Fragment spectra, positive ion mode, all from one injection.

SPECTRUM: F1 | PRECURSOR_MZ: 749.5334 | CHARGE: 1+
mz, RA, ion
109.1017, 420, C8H13+
121.1013, 497, C9H13+
184.0735, 1423, C9H12O4+•
185.0744, 538, 
195.0020, 937, 
239.2352, 819, 
265.2531, 656, C18H33O+
313.2712, 630, 
339.2881, 435, C21H39O3+
575.4985, 1116, 
577.4351, 502, 
577.5187, 10000, C37H69O4+ (loss of C3H9O6P)
578.5206, 3943, 
579.5326, 1101, C37H71O4+ (loss of C3H7O6P)
605.5565, 793, 
606.5609, 456, 
746.4962, 568, 
749.5236, 415, C40H78O10P+ (precursor)
Result: C40H78O10P+; most likely C40H77O10P as [M+H]+. No structure assigned. Likely class: Glycerophospholipids. Eluted at 8.4 min.

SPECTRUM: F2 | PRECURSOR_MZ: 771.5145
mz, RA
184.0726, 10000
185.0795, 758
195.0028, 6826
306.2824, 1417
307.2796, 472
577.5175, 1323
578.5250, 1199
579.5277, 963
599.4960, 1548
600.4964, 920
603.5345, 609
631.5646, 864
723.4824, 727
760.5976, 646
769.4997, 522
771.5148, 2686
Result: No annotation. Eluted at 8.8 min.

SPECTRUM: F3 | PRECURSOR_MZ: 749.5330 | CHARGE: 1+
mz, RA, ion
83.0860, 444, C6H11+
95.0851, 279, 
111.1181, 346, 
121.1016, 276, 
123.1167, 309, 
135.1154, 340, 
184.0732, 1234, C9H12O4+•
195.0041, 867, 
239.2367, 662, C16H31O+
265.2543, 392, 
306.2780, 325, 
313.2748, 882, C19H37O3+
339.2917, 833, 
551.5085, 389, 
575.5049, 771, C37H67O4+ (loss of C3H11O6P)
576.5079, 533, 
577.5190, 10000, C37H69O4+ (loss of C3H9O6P)
578.5244, 3289, 
579.5298, 619, 
605.5564, 524, 
606.5473, 462, 
746.5009, 536, 
Result: C40H78O10P+; most likely C40H77O10P as [M+H]+. No structure assigned. Likely class: Glycerophospholipids. Eluted at 9.0 min.

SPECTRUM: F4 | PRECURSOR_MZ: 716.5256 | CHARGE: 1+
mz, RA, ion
184.0757, 472, 
263.2376, 468, C18H31O+
282.2800, 491, C18H36NO+
306.2796, 1571, C20H36NO+
308.2960, 1146, C20H38NO+
313.2748, 566, C19H37O3+
337.2758, 430, 
573.4924, 566, 
575.5054, 10000, C37H67O4+ (loss of C2H8NO4P)
576.5087, 5234, C33H71NO4P+ (loss of C6H4O4)
577.5127, 1375, 
599.5012, 748, 
714.6517, 370, 
Result: [M+H]+ of PE 34:2, C39H74NO8P (rule-based lipid annotation). Sum composition; the individual chains are not resolved. Eluted at 9.5 min.

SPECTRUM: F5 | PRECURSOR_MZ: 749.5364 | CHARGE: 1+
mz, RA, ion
95.0856, 396, 
109.1021, 851, C8H13+
121.1013, 455, C9H13+
184.0733, 1537, C9H12O4+•
195.0054, 602, C5H8O6P+
239.2396, 444, 
247.2423, 301, 
265.2510, 646, 
308.2991, 359, 
313.2736, 481, C19H37O3+
337.2783, 319, 
339.2842, 367, 
552.5055, 338, 
575.4991, 558, 
577.5193, 10000, C37H69O4+ (loss of C3H9O6P)
578.5220, 4775, 
579.5288, 576, 
605.5519, 800, C39H73O4+ (loss of CH5O6P)
606.5545, 466, 
607.5615, 338, 
746.5060, 352, 
749.5304, 440, C40H78O10P+ (precursor)
Result: C40H78O10P+; most likely C40H77O10P as [M+H]+. No structure assigned. Likely class: Glycerophospholipids. Eluted at 9.5 min.

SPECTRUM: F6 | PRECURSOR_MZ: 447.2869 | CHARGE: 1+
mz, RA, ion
187.0375, 10000, C9H8NaO3+
188.0400, 1487, 
205.0470, 862, 
447.2876, 1729, C28H40NaO3+ (precursor)
Result: C28H40NaO3+; most likely C28H40O3 as [M+Na]+. No structure assigned. Eluted at 9.6 min.

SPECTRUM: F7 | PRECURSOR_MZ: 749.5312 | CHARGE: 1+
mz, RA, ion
109.0977, 607, 
123.1171, 582, C9H15+
184.0738, 1288, C9H12O4+•
195.0048, 765, C5H8O6P+
239.2400, 1133, 
265.2536, 556, C18H33O+
266.2534, 338, 
313.2753, 616, C19H37O3+
339.2914, 1219, 
575.5008, 1057, C37H67O4+ (loss of C3H11O6P)
576.4975, 535, 
577.5201, 10000, C37H69O4+ (loss of C3H9O6P)
578.5249, 3713, 
579.5257, 744, 
605.5502, 1091, C39H73O4+ (loss of CH5O6P)
606.5382, 445, 
746.4982, 748, 
749.5302, 410, C40H78O10P+ (precursor)
Result: C40H78O10P+; most likely C40H77O10P as [M+H]+. No structure assigned. Likely class: Glycerophospholipids. Eluted at 10.0 min.

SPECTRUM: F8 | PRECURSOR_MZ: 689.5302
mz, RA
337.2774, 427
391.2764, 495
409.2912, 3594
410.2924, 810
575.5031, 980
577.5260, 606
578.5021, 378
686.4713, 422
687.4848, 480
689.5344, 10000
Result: No annotation. Eluted at 10.3 min.

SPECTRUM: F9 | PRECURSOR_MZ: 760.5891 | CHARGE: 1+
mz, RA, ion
184.0734, 10000, C5H15NO4P+
185.0766, 784, 
575.5065, 590, 
576.5071, 231, 
758.5721, 423, 
760.5806, 1334, C42H83NO8P+ (precursor)
Result: PC 34:1, C42H82NO8P, [M+H]+; phosphatidylcholine by its class-specific fragments. Only the total of carbons and double bonds is known. Eluted at 10.9 min.

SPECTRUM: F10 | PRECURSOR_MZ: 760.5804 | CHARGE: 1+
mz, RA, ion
124.9996, 208, 
184.0737, 10000, C5H15NO4P+
185.0780, 750, 
575.5046, 778, C37H67O4+ (loss of C5H16NO4P)
576.4984, 296, 
757.5825, 210, 
758.5638, 480, 
760.5814, 2125, C42H83NO8P+ (precursor)
Result: C42H83NO8P+; most likely C42H82NO8P as [M+H]+. No structure assigned. Likely class: Glycerophospholipids. Eluted at 10.9 min.

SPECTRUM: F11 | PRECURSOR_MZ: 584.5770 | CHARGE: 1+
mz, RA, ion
103.0534, 77, 
105.0702, 2410, C8H9+
106.0749, 122, 
122.0968, 3030, C8H12N+
123.1009, 305, 
393.9759, 101, 
413.9824, 137, 
455.9885, 107, 
475.9956, 221, 
480.5063, 188, 
558.0174, 1089, 
559.0209, 233, 
582.5395, 76, 
584.5779, 10000, C40H74NO+ (precursor)
Result: C40H74NO+; most likely C40H73NO as [M+H]+. No structure assigned. Likely class: Fatty Acyls. Eluted at 11.0 min.
Candidates for C40H73NO [M+H]+, with the chance of each: CCCCCCCCCCCCCCCCCCCCCCCCCCCCCCCC(=O)NCCc1ccccc1 (in silico) 0.19; none of these 0.81

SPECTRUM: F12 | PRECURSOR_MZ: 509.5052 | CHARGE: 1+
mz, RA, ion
226.2174, 685, C14H28NO+
227.2204, 428, 
253.2659, 944, 
254.2485, 7544, C16H32NO+
255.2512, 1892, 
271.2734, 1332, C16H35N2O+
281.2971, 1033, 
282.2793, 10000, C18H36NO+
283.2821, 1127, 
299.3062, 1768, C18H39N2O+
310.3104, 837, C20H40NO+ (loss of C12H25NO)
311.3238, 526, 
506.5329, 1621, 
507.5352, 917, 
509.5105, 374, 
Result: C32H65N2O2+; most likely C32H64N2O2 as [M+H]+. No structure assigned. Likely class: Fatty Acyls. Eluted at 11.1 min.
Candidates for C32H64N2O2 [M+H]+, with the chance of each: N-[2-(tetradecanoylamino)ethyl]hexadecanamide, CCCCCCCCCCCCCCCC(=O)NCCNC(=O)CCCCCCCCCCCCC 0.50; none of these 0.50

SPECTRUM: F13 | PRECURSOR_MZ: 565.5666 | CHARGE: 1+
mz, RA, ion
281.2946, 1393, C18H37N2+
282.2802, 8833, C18H36NO+
283.2822, 2048, 
284.2882, 253, 
299.3055, 2284, C18H39N2O+
300.3049, 522, 
309.3292, 1423, 
310.3109, 10000, C20H40NO+
311.3131, 1990, 
327.3386, 2100, C20H43N2O+
328.3407, 574, 
563.3726, 244, 
565.5676, 911, C36H73N2O2+ (precursor)
Result: C36H73N2O2+; most likely C36H72N2O2 as [M+H]+. No structure assigned. Likely class: Fatty Acyls. Eluted at 13.1 min.
Candidates for C36H72N2O2 [M+H]+, with the chance of each: N-[2-(hexadecanoylamino)ethyl]octadecanamide, CCCCCCCCCCCCCCCCCC(=O)NCCNC(=O)CCCCCCCCCCCCCCC 0.56; none of these 0.44

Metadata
Acquired on: maXis
Method: no injection blank
Run type: blank
Data set: GFOP - Food - Plate15 grain
Keywords: Global FoodOmics, GFOP, food, grain, metabolome, microbiome
